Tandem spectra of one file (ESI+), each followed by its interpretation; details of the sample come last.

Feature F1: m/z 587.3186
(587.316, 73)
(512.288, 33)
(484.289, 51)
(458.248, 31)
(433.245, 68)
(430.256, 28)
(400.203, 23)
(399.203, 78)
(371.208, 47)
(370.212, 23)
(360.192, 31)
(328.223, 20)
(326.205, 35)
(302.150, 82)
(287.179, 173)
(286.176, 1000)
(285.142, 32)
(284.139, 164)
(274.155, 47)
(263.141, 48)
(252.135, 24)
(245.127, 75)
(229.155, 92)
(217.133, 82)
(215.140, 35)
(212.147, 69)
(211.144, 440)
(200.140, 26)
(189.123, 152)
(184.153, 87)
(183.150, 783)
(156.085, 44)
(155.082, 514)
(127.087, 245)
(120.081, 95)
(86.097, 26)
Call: C29H43N6O7+; most likely C29H42N6O7 as [M+H]+. No structure assigned. Likely class: Polypeptides. Elutes at 3.6 min.
Assigned peaks: 120.081 C8H10N+; 127.087 C6H11N2O+; 155.082 C7H11N2O2+; 183.150 C10H19N2O+; 189.123 C8H17N2O3+; 211.144 C11H19N2O2+; 217.133 C13H17N2O+; 229.155 C11H21N2O3+; 274.155 C15H20N3O2+; 286.176 C13H24N3O4+; 484.289 C26H38N5O4+; 587.316 precursor
Candidates for C29H42N6O7 [M+H]+, with the chance of each: CC(C)CC(NC(=O)C1CCCN1C(=O)C(Cc1ccccc1)NC(=O)C1CCCN1C(=O)CN)C(=O)NCC(=O)O (in silico) (0.13); CCC(C)C(NC(=O)C1CCCN1C(=O)C(Cc1ccccc1)NC(=O)C1CCCN1C(=O)CN)C(=O)NCC(=O)O (in silico) (0.06); other (0.81)

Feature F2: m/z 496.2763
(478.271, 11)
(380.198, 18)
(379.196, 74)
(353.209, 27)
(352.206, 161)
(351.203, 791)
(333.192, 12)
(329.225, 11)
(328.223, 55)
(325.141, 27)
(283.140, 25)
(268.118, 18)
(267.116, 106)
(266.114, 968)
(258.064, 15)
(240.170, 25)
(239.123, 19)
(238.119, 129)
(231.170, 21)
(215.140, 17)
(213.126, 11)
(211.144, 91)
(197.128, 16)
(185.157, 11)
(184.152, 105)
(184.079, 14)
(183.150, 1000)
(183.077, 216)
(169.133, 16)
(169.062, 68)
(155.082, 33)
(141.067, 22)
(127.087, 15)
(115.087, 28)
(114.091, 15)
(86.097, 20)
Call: C23H38N5O7+; most likely C23H37N5O7 as [M+H]+. No structure assigned. Likely class: Polypeptides. Elutes at 3.3 min.
Assigned peaks: 169.062 C7H9N2O3+; 183.077 C8H11N2O3+; 183.150 C10H19N2O+; 211.144 C11H19N2O2+; 238.119 C11H16N3O3+; 266.114 C12H16N3O4+; 379.196 C18H27N4O5+
Candidates for C23H37N5O7 [M+H]+, with the chance of each: CCC(C)C(NC(=O)C1CCCN1C(=O)CNC(=O)C1CCC(=O)N1)C(=O)NC(C(=O)O)C(C)C (in silico) (0.15); CC(C)CC(NC(=O)C1CCCN1C(=O)CNC(=O)C1CCC(=O)N1)C(=O)NC(C(=O)O)C(C)C (in silico) (0.04); other (0.81)

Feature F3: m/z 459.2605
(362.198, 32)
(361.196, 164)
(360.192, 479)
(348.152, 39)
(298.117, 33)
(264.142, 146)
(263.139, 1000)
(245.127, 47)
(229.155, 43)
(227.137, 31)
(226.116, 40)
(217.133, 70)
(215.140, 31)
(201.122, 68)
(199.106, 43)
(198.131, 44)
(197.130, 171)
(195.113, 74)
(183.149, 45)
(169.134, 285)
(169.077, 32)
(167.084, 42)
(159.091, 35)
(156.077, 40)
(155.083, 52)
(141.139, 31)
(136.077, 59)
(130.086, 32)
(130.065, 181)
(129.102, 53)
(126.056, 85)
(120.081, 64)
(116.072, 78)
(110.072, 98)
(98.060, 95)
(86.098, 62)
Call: C24H35N4O5+; most likely C24H34N4O5 as [M+H]+. No structure assigned. Likely class: Polypeptides. Elutes at 3.4 min.
Assigned peaks: 86.098 C5H12N+; 98.060 C5H8NO+; 110.072 C5H8N3+; 116.072 C5H10NO2+; 120.081 C8H10N+; 126.056 C6H8NO2+; 129.102 C6H13N2O+; 130.065 C9H8N+; 136.077 C8H10NO+; 155.083 C7H11N2O2+; 167.084 C13H11+; 169.134 C9H17N2O+; 183.149 C10H19N2O+; 195.113 C10H15N2O2+; 197.130 C10H17N2O2+; 199.106 C9H15N2O3+; 201.122 C9H17N2O3+; 217.133 C13H17N2O+; 229.155 C11H21N2O3+; 263.139 C14H19N2O3+; 360.192 C19H26N3O4+
Candidates for C24H34N4O5 [M+H]+, with the chance of each: CC(C)C(N)C(=O)N1CCCC1C(=O)N1CCCC1C(=O)NC(Cc1ccccc1)C(=O)O (in silico) (0.23); other (0.77)

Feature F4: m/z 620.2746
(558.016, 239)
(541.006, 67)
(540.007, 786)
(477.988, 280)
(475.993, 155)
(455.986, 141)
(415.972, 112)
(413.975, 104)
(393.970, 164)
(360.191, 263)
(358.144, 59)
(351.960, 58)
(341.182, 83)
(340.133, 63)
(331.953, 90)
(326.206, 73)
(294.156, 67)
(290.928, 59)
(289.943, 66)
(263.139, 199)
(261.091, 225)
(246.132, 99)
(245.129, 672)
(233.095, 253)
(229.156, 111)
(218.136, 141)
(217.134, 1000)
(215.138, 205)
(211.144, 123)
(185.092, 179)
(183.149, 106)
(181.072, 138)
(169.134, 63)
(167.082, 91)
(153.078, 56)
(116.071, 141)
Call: C29H42N5O8S+; most likely C29H41N5O8S as [M+H]+. No structure assigned. Likely class: Polypeptides. Elutes at 3.6 min.
Assigned peaks: 116.071 C5H10NO2+; 167.082 C8H11N2O2+; 169.134 C9H17N2O+; 183.149 C10H19N2O+; 185.092 C8H13N2O3+; 211.144 C11H19N2O2+; 215.138 C10H19N2O3+; 217.134 C13H17N2O+; 229.156 C11H21N2O3+; 245.129 C14H17N2O2+; 263.139 C14H19N2O3+
Candidates for C29H41N5O8S [M+H]+, with the chance of each: CSCCC(NC(=O)C(N)CCC(=O)O)C(=O)N1CCCC1C(=O)NC(Cc1ccccc1)C(=O)N1CCCC1C(=O)O (in silico) (0.13); other (0.87)

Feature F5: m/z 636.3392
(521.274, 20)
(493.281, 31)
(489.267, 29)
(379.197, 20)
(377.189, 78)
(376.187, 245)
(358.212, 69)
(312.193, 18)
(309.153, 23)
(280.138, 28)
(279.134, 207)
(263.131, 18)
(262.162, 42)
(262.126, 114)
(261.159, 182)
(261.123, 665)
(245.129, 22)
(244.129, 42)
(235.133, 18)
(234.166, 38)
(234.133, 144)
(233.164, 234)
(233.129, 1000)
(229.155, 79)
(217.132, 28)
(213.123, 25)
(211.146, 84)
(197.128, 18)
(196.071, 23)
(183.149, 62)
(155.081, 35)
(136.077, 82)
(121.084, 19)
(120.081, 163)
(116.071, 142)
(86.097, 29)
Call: C34H46N5O7+; most likely C34H45N5O7 as [M+H]+. No structure assigned. Elutes at 3.7 min.
Assigned peaks: 116.071 C5H10NO2+; 120.081 C8H10N+; 136.077 C8H10NO+; 183.149 C10H19N2O+; 211.146 C11H19N2O2+; 229.155 C11H21N2O3+; 233.129 C13H17N2O2+; 233.164 C14H21N2O+; 244.129 C10H18N3O4+; 261.123 C14H17N2O3+; 279.134 C14H19N2O4+
Candidates for C34H45N5O7 [M+H]+, with the chance of each: CCC(C)C(NC(=O)C(N)Cc1ccccc1)C(=O)N1CCCC1C(=O)NC(Cc1ccc(O)cc1)C(=O)N1CCCC1C(=O)O (in silico) (0.07); CC(C)CC(NC(=O)C(N)Cc1ccccc1)C(=O)N1CCCC1C(=O)NC(Cc1ccc(O)cc1)C(=O)N1CCCC1C(=O)O (in silico) (0.05); other (0.88)

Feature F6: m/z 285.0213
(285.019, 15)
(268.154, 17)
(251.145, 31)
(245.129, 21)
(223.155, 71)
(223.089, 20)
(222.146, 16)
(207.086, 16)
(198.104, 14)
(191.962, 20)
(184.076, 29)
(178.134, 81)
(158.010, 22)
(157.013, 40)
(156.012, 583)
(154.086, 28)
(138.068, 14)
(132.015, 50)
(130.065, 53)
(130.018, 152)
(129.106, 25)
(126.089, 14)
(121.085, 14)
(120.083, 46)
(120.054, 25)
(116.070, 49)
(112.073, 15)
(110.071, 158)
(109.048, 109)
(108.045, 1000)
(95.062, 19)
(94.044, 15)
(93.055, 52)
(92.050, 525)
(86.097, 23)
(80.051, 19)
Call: Level 3: C10H9ClN4O2S | [M+H]+ | Sulfachloropyridazine or isomer | Nc1ccc(S(=O)(=O)Nc2ccc(Cl)nn2)cc1. Class: Benzene and substituted derivatives. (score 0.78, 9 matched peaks). Elutes at 3.3 min.
Assigned peaks: 80.051 C5H6N+; 92.050 C6H6N+; 108.045 C6H6NO+; 120.054 C6H6N3+; 130.018 C4H5ClN3+; 156.012 C6H6NO2S+; 285.019 precursor

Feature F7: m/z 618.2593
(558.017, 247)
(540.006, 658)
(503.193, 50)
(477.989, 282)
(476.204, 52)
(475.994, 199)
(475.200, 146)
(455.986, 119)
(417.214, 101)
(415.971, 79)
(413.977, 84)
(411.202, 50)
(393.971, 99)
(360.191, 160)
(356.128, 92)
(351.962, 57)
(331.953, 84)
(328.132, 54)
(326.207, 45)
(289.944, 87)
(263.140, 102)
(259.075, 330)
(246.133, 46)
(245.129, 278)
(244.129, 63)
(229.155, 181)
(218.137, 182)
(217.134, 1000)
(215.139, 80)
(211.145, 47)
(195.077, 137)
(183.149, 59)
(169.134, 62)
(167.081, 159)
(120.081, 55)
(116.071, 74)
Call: C29H40N5O8S+; most likely C29H39N5O8S as [M+H]+. No structure assigned. Likely class: Polypeptides. Elutes at 3.4 min.
Assigned peaks: 116.071 C5H10NO2+; 120.081 C8H10N+; 167.081 C8H11N2O2+; 169.134 C9H17N2O+; 183.149 C10H19N2O+; 195.077 C9H11N2O3+; 211.145 C11H19N2O2+; 215.139 C10H19N2O3+; 217.134 C13H17N2O+; 229.155 C11H21N2O3+; 244.129 C10H18N3O4+
Candidates for C29H39N5O8S [M+H]+, with the chance of each: CS(=O)CCC(NC(=O)C1CCC(=O)N1)C(=O)N1CCCC1C(=O)NC(Cc1ccccc1)C(=O)N1CCCC1C(=O)O (in silico) (0.20); other (0.80)

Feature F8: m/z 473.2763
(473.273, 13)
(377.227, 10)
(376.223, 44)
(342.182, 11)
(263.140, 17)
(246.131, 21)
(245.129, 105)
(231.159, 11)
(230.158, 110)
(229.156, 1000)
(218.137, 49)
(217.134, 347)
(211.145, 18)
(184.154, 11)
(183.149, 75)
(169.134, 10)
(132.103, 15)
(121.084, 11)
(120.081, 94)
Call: C25H37N4O5+; most likely C25H36N4O5 as [M+H]+. No structure assigned. Likely class: Polypeptides. Elutes at 3.7 min.
Assigned peaks: 120.081 C8H10N+; 183.149 C10H19N2O+; 217.134 C13H17N2O+; 229.156 C11H21N2O3+; 245.129 C14H17N2O2+; 376.223 C20H30N3O4+; 473.273 precursor
Candidates for C25H36N4O5 [M+H]+, with the chance of each: CCC(C)C(NC(=O)C1CCCN1C(=O)C(Cc1ccccc1)NC(=O)C1CCCN1)C(=O)O (in silico) (0.19); CC(C)CC(NC(=O)C1CCCN1C(=O)C(Cc1ccccc1)NC(=O)C1CCCN1)C(=O)O (in silico) (0.03); other (0.78)

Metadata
Source given for the study: environmental samples
MS platform: maXis
Preparation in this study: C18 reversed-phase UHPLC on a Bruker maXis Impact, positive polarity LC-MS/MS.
Material: bacterial isolate
Setting: cave
Title: Cave Bacteria Metabolic Profiling
